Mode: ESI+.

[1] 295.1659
Faint, up to 10%: m/z 86.0964 [C5H12N+]	121.0649	132.1021
Moderate, 10 to 30%: m/z 91.0542 [C7H7+]	119.0492 [C8H7O+]
Intense, over 30%: m/z 136.0758 [C8H10NO+]
Assignment: H-Tyr-Leu-OH, CC(C)CC(NC(=O)C(N)Cc1ccc(O)cc1)C(=O)O or a close isomer (C15H22N2O4, [M+H]+). Eluted at 3.0 min.
Chance of each structure for C15H22N2O4 [M+H]+: H-Tyr-Leu-OH, CC(C)CC(NC(=O)C(N)Cc1ccc(O)cc1)C(=O)O 41%; H-Tyr-Ile-OH, CCC(C)C(NC(=O)C(N)Cc1ccc(O)cc1)C(=O)O 9%; other 50%

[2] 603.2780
Faint, up to 10%: m/z 132.0656 [C5H10NO3+]	143.0816 [C6H11N2O2+]	228.0982 [C9H14N3O4+]	250.1190 [C12H16N3O3+]	257.1289 [C15H17N2O2+]	279.1346	290.1507 [C15H20N3O3+]	347.1718 [C17H23N4O4+]	449.2033 [C21H29N4O7+]	603.2772 [C28H39N6O9+ (precursor)]
Moderate, 10 to 30%: m/z 86.0600 [C4H8NO+]	120.0808 [C8H10N+]	171.0767 [C7H11N2O3+]	229.1339 [C14H17N2O+]	268.1297 [C12H18N3O4+]	318.1453 [C16H20N3O4+]	325.1510 [C14H21N4O5+]	375.1672 [C18H23N4O5+]
Intense, over 30%: m/z 127.0866 [C6H11N2O+]	155.0816 [C7H11N2O2+]	444.2245	472.2190 [C23H30N5O6+]
Assignment: Ion C28H39N6O9+, likely [M+H]+ of C28H38N6O9; structure open. Eluted at 3.1 min.
Chance of each structure for C28H38N6O9 [M+H]+: NCC(=O)N1CCCC1C(=O)N1CC(O)CC1C(=O)NCC(=O)NC(Cc1ccccc1)C(=O)N1CC(O)CC1C(=O)O (in silico) 17%; NCC(=O)N1CCCC1C(=O)NC(Cc1ccc(O)cc1)C(=O)NCC(=O)N1CCCC1C(=O)N1CC(O)CC1C(=O)O 3%; other 80%

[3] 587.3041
Faint, up to 10%: m/z 143.0816 [C6H11N2O2+]	148.0605	157.0973	187.0715	189.0872 [C7H13N2O4+]	205.0822 [C7H13N2O5+]	211.1080	225.1600	270.1453	270.1815	286.1404	300.1195	431.2139	587.3036 [C25H43N6O10+ (precursor)]
Moderate, 10 to 30%: m/z 86.0601 [C4H8NO+]	86.0964 [C5H12N+]	171.0766 [C7H11N2O3+]
Intense, over 30%: m/z 318.1297 [C12H20N3O7+]
Assignment: Ion C25H43N6O10+, likely [M+H]+ of C25H42N6O10; structure open. Likely class: Carboxylic acids and derivatives. Eluted at 2.9 min.

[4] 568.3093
Faint, up to 10%: m/z 212.1029 [C9H14N3O3+]	255.1452 [C11H19N4O3+]	294.1814 [C15H24N3O3+]	380.1936 [C17H26N5O5+]
Moderate, 10 to 30%: m/z 86.0962 [C5H12N+]	189.1232 [C8H17N2O3+]	195.1489 [C11H19N2O+]	208.1080 [C10H14N3O2+]	211.1441 [C11H19N2O2+]	226.1187 [C10H16N3O3+]	240.1707 [C12H22N3O2+]	268.1658 [C13H22N3O3+]	283.1404 [C12H19N4O4+]	351.2025	465.2817 [C22H37N6O5+]	493.2760 [C23H37N6O6+]
Intense, over 30%: m/z 127.0864 [C6H11N2O+]	155.0813 [C7H11N2O2+]	183.1491 [C10H19N2O+]	286.1764 [C13H24N3O4+]	343.1975 [C15H27N4O5+]	568.3083 [C25H42N7O8+ (precursor)]
Assignment: Ion C25H42N7O8+, likely [M+H]+ of C25H41N7O8; structure open. Eluted at 2.9 min.

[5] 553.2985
Faint, up to 10%: m/z 86.0600 [C4H8NO+]	139.0867	143.0815	171.0766 [C7H11N2O3+]	183.1493	211.1078	228.0982	250.1191 [C12H16N3O3+]	286.1406	286.1771 [C13H24N3O4+]	297.1566	353.2188	422.2047	496.2767 [C23H38N5O7+]	535.2875
Moderate, 10 to 30%: m/z 268.1298 [C12H18N3O4+]	325.1512 [C14H21N4O5+]	399.2249 [C18H31N4O6+]
Intense, over 30%: m/z 127.0866 [C6H11N2O+]	155.0815 [C7H11N2O2+]	229.1552 [C11H21N2O3+]	553.2986 [C25H41N6O8+ (precursor)]
Assignment: Ion C25H41N6O8+, likely [M+H]+ of C25H40N6O8; structure open. Likely class: Polypeptides. Eluted at 3.0 min.
Chance of each structure for C25H40N6O8 [M+H]+: CCC(C)C(NC(=O)C1CCCN1C(=O)CNC(=O)C1CC(O)CN1C(=O)C1CCCN1C(=O)CN)C(=O)O (in silico) 9%; CC(C)CC(NC(=O)C1CCCN1C(=O)CNC(=O)C1CC(O)CN1C(=O)C1CCCN1C(=O)CN)C(=O)O (in silico) 3%; other 88%

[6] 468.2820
Faint, up to 10%: m/z 72.0807 [C4H10N+]	84.0807	86.0963	110.0715	112.0869	118.0862	129.1024	167.0818	173.0925	226.1559 [C11H20N3O2+]	255.1348	371.2308	381.2154
Moderate, 10 to 30%: m/z 197.1290 [C10H17N2O2+]	254.1508 [C12H20N3O3+]	468.2844 [C22H38N5O6+ (precursor)]
Intense, over 30%: m/z 70.0650 [C4H8N+]	127.0866 [C6H11N2O+]	155.0816 [C7H11N2O2+]	169.1338 [C9H17N2O+]	215.1397 [C10H19N2O3+]	272.1617
Assignment: Ion C22H38N5O6+, likely [M+H]+ of C22H37N5O6; structure open. Likely class: Polypeptides. Eluted at 3.0 min.
Chance of each structure for C22H37N5O6 [M+H]+: CC(C)C(NC(=O)C1CCCN1C(=O)CNC(=O)C(NC(=O)C1CCCN1)C(C)C)C(=O)O (in silico) 22%; other 78%

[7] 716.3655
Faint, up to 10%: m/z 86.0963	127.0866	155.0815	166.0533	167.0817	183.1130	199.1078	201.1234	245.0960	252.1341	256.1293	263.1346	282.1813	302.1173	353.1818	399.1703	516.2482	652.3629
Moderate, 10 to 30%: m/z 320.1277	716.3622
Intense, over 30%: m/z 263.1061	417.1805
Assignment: No confident match or formula. Eluted at 2.9 min.

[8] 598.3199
Faint, up to 10%: m/z 116.0706 [C5H10NO2+]	194.0928 [C9H12N3O2+]
Moderate, 10 to 30%: m/z 86.0963 [C5H12N+]	189.1238 [C8H17N2O3+]	211.1447 [C11H19N2O2+]	220.1087 [C11H14N3O2+]	238.1196 [C11H16N3O3+]	240.1716 [C12H22N3O2+]	256.1300	268.1665 [C13H22N3O3+]	295.1416 [C15H21NO5+•]	313.1519	495.2947	505.2780 [C24H37N6O6+]	523.2897
Intense, over 30%: m/z 127.0866 [C6H11N2O+]	155.0816 [C7H11N2O2+]	183.1497 [C10H19N2O+]	286.1411	286.1775 [C14H20N7+]	343.1991	598.3254 [C26H44N7O9+ (precursor)]
Assignment: Ion C26H44N7O9+, likely [M+H]+ of C26H43N7O9; structure open. Eluted at 2.9 min.

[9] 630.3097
Faint, up to 10%: m/z 147.0765 [C5H11N2O3+]	156.0770 [C6H10N3O2+]	159.1130 [C7H15N2O2+]	189.0873 [C7H13N2O4+]	224.0675	313.1516 [C13H21N4O5+]	331.1627	359.1566 [C14H23N4O7+]	361.1732	371.2309	416.1799
Moderate, 10 to 30%: m/z 86.0963 [C5H12N+]	155.0816 [C7H11N2O2+]	173.0925 [C7H13N2O3+]	242.0779	244.1300	260.0887	341.1465 [C14H21N4O6+]	630.3177
Intense, over 30%: m/z 127.0866 [C6H11N2O+]	215.1396 [C10H19N2O3+]	272.1617
Assignment: Ion C26H44N7O11+, likely [M+H]+ of C26H43N7O11; structure open. Eluted at 3.0 min.

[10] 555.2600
Faint, up to 10%: m/z 104.0529 [C4H10NS+]	128.0900	165.1024	201.1060	212.1033	229.1191	229.1551	230.1578	250.1196	267.1458	268.1119	286.1229	343.1441	364.1983 [C17H26N5O4+]	401.2304	440.1964 [C19H30N5O5S+]	555.2626 [C24H39N6O7S+ (precursor)]
Moderate, 10 to 30%: m/z 116.0706 [C5H10NO2+]	155.0815 [C7H11N2O2+]	270.1452 [C12H20N3O4+]
Intense, over 30%: m/z 127.0866 [C6H11N2O+]	213.1237 [C10H17N2O3+]
Assignment: Ion C24H39N6O7S+, likely [M+H]+ of C24H38N6O7S; structure open. Likely class: Polypeptides. Eluted at 3.0 min.

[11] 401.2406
Faint, up to 10%: m/z 68.0496	70.0652 [C4H8N+]	129.1024 [C6H13N2O+]	143.0817	143.1180	171.0767 [C7H11N2O3+]	199.1445	215.1393	225.1602 [C12H21N2O2+]	227.1395	229.1552	230.1584	231.1342	231.1605	245.1499 [C11H21N2O4+]	270.1816	288.1557 [C12H22N3O5+]
Moderate, 10 to 30%: m/z 72.0808 [C4H10N+]	86.0601 [C4H8NO+]	157.0973 [C7H13N2O2+]
Intense, over 30%: m/z 86.0964 [C5H12N+]	132.0656 [C5H10NO3+]
Assignment: Ion C18H33N4O6+, likely [M+H]+ of C18H32N4O6; structure open. Eluted at 3.0 min.

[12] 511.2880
Faint, up to 10%: m/z 86.0964 [C5H12N+]	115.0866	116.0707 [C5H10NO2+]	172.1082	211.1444 [C11H19N2O2+]	240.1711 [C12H22N3O2+]	268.1661 [C13H22N3O3+]	283.1407	309.1563	422.2403 [C20H32N5O5+]	511.2869 [C23H39N6O7+ (precursor)]
Moderate, 10 to 30%: m/z 127.0866 [C6H11N2O+]	155.0816 [C7H11N2O2+]	173.0923 [C7H13N2O3+]	226.1191 [C10H16N3O3+]	311.2083 [C15H27N4O3+]	339.2031 [C16H27N4O4+]	368.2296 [C17H30N5O4+]	383.2296 [C18H31N4O5+]	396.2249 [C18H30N5O5+]
Intense, over 30%: m/z 70.0651 [C4H8N+]	183.1494 [C10H19N2O+]
Assignment: Ion C23H39N6O7+, likely [M+H]+ of C23H38N6O7; structure open. Likely class: Polypeptides. Eluted at 3.0 min.

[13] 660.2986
Faint, up to 10%: m/z 120.0808 [C8H10N+]	143.0816 [C6H11N2O2+]	257.1288 [C15H17N2O2+]	290.1508 [C15H20N3O3+]	318.1453	336.1562	347.1720 [C17H23N4O4+]	387.2049	454.2090	506.2244 [C23H32N5O8+]
Moderate, 10 to 30%: m/z 86.0600 [C4H8NO+]	155.0816 [C7H11N2O2+]	171.0767 [C7H11N2O3+]	189.0871 [C7H13N2O4+]	229.1340 [C14H17N2O+]	268.1299	325.1512 [C14H21N4O5+]	375.1673 [C18H23N4O5+]	660.2991 [C30H42N7O10+ (precursor)]
Intense, over 30%: m/z 127.0866 [C6H11N2O+]	444.2248	472.2193
Assignment: Ion C30H42N7O10+, likely [M+H]+ of C30H41N7O10; structure open. Eluted at 2.9 min.

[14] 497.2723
Faint, up to 10%: m/z 86.0964	115.0866 [C5H11N2O+]	116.0707 [C5H10NO2+]	184.1083	211.1444 [C11H19N2O2+]	229.1187	229.1550 [C11H21N2O3+]	268.1663	269.1249 [C11H17N4O4+]	325.1872 [C15H25N4O4+]	343.1973	383.2288	422.2396
Moderate, 10 to 30%: m/z 155.0816 [C7H11N2O2+]	173.0924 [C7H13N2O3+]	212.1032 [C9H14N3O3+]	297.1924 [C14H25N4O3+]	354.2135 [C16H28N5O4+]	382.2087 [C17H28N5O5+]
Intense, over 30%: m/z 70.0652 [C4H8N+]	127.0867 [C6H11N2O+]	183.1494 [C10H19N2O+]
Assignment: Ion C22H37N6O7+, likely [M+H]+ of C22H36N6O7; structure open. Likely class: Polypeptides. Eluted at 2.9 min.

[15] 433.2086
Faint, up to 10%: m/z 68.0494 [C4H6N+]	86.0963	114.0549 [C5H8NO2+]	127.0865 [C6H11N2O+]	142.0497	155.0815	189.0872	229.1550 [C11H21N2O3+]	296.1243 [C13H18N3O5+]	318.1451 [C16H20N3O4+]	330.1451
Moderate, 10 to 30%: m/z 70.0651 [C4H8N+]	143.0815 [C6H11N2O2+]	261.1236 [C14H17N2O3+]	433.2085 [C21H29N4O6+ (precursor)]
Intense, over 30%: m/z 86.0599 [C4H8NO+]	116.0705 [C5H10NO2+]	120.0807 [C8H10N+]	171.0765 [C7H11N2O3+]	173.0921 [C7H13N2O3+]	233.1287 [C13H17N2O2+]	286.1402 [C12H20N3O5+]
Assignment: Ion C21H29N4O6+, likely [M+H]+ of C21H28N4O6; structure open. Likely class: Carboxylic acids and derivatives. Eluted at 2.9 min.
Chance of each structure for C21H28N4O6 [M+H]+: NC(Cc1ccccc1)C(=O)N1CC(O)CC1C(=O)NCC(=O)N1CCCC1C(=O)O (in silico) 22%; other 78%

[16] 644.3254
Faint, up to 10%: m/z 171.0765 [C7H11N2O3+]	171.1128 [C8H15N2O2+]	228.1347 [C10H18N3O3+]	329.1823 [C14H25N4O5+]	410.2407 [C19H32N5O5+]	411.2249 [C19H31N4O6+]
Moderate, 10 to 30%: m/z 86.0599 [C4H8NO+]	86.0963 [C5H12N+]	143.1179 [C7H15N2O+]	159.0765 [C6H11N2O3+]	187.0714 [C7H11N2O4+]	227.1393 [C11H19N2O3+]	229.1552 [C11H21N2O3+]	255.1340 [C12H19N2O4+]	286.1404	343.1614	354.2026	357.1768	438.2351
Intense, over 30%: m/z 189.0870 [C7H13N2O4+]	428.2507	456.2452
Assignment: Ion C27H46N7O11+, likely [M+H]+ of C27H45N7O11; structure open. Eluted at 3.0 min.

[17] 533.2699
Faint, up to 10%: m/z 86.0962 [C5H12N+]	127.0866 [C6H11N2O+]	186.1126 [C9H16NO3+]	221.1288 [C12H17N2O2+]	243.1342 [C11H19N2O4+]	245.1497 [C11H21N2O4+]	249.1231 [C13H17N2O3+]	253.1186 [C12H17N2O4+]	349.1481	379.1962	390.2122	405.2112 [C18H30N4NaO5+]	462.2321 [C20H33N5NaO6+]	479.2495
Moderate, 10 to 30%: m/z 132.0654 [C5H10NO3+]	207.1130 [C11H15N2O2+]	271.1292 [C12H19N2O5+]	333.1899	348.1917 [C18H26N3O4+]
Intense, over 30%: m/z 235.1079 [C12H15N2O3+]	436.2168 [C18H31N5NaO6+]	533.2687 [C23H38N6NaO7+ (precursor)]
Assignment: Ion C23H38N6NaO7+, likely [M+Na]+ of C23H38N6O7; structure open. Likely class: Polypeptides. Eluted at 3.0 min.

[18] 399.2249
Faint, up to 10%: m/z 68.0495	86.0964	116.0706	169.1336	173.0922	183.1493 [C10H19N2O+]	229.1756	268.1293	286.1400	353.2176	399.2235 [C18H31N4O6+ (precursor)]
Moderate, 10 to 30%: m/z 86.0600 [C4H8NO+]	127.0866 [C6H11N2O+]	143.0815 [C6H11N2O2+]	155.0815 [C7H11N2O2+]	171.0765 [C7H11N2O3+]	286.1764 [C13H24N3O4+]
Intense, over 30%: m/z 70.0651 [C4H8N+]	229.1547 [C11H21N2O3+]
Assignment: Ion C18H31N4O6+, likely [M+H]+ of C18H30N4O6; structure open. Eluted at 3.0 min.

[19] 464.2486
Faint, up to 10%: m/z 70.0648 [C4H8N+]	86.0597	86.0961	120.0804	127.0864	129.1019	211.1052 [C8H16N2NaO3+]	248.1373	260.1234	262.1532	276.1322	289.1638	294.1428 [C12H21N3NaO4+]	307.1743	345.2266	351.1640 [C14H24N4NaO5+]	365.1801	389.2165 [C18H30N4NaO4+]
Moderate, 10 to 30%: m/z 308.1584 [C13H23N3NaO4+]	407.2273 [C18H32N4NaO5+]
Intense, over 30%: m/z 361.2210 [C17H30N4NaO3+]	464.2478 [C20H35N5NaO6+ (precursor)]
Assignment: Ion C20H35N5NaO6+, likely [M+Na]+ of C20H35N5O6; structure open. Likely class: Polypeptides. Eluted at 3.0 min.
Chance of each structure for C20H35N5O6 [M+Na]+: CCC(C)C(N)C(=O)NCC(=O)N1CCCC1C(=O)NC(C(=O)NCC(=O)O)C(C)C (in silico) 8%; CC(C)CC(N)C(=O)N1CCCC1C(=O)NCC(=O)NC(C(=O)NCC(=O)O)C(C)C 6%; CCC(C)C(NC(=O)CNC(=O)C1CCCN1C(=O)C(N)C(C)C)C(=O)NCC(=O)O 4%; CC(C)CC(N)C(=O)NCC(=O)N1CCCC1C(=O)NC(C(=O)NCC(=O)O)C(C)C (in silico) 3%; other 79%

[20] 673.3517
Faint, up to 10%: m/z 143.1180 [C7H15N2O+]	171.1126 [C8H15N2O2+]	216.0984	299.1354	299.1726	327.1669	485.2357 [C20H33N6O8+]
Moderate, 10 to 30%: m/z 86.0601 [C4H8NO+]	143.0816 [C6H11N2O2+]	188.1032 [C7H14N3O3+]	313.1877	370.2094 [C16H28N5O5+]	398.2046 [C17H28N5O6+]	412.2566 [C19H34N5O5+]	440.2511	483.2929	511.2875
Intense, over 30%: m/z 171.0766 [C7H11N2O3+]	242.1504 [C11H20N3O3+]	270.1454	341.1825	503.2461 [C20H35N6O9+]
Assignment: Ion C28H49N8O11+, likely [M+H]+ of C28H48N8O11; structure open. Eluted at 2.9 min.

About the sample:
Species: Burkholderia
Instrument: Orbitrap ID-X
Sample: medium: 2S4G; extract: butanol; method: Orbitrap ID-X LC-MS/MS
Project: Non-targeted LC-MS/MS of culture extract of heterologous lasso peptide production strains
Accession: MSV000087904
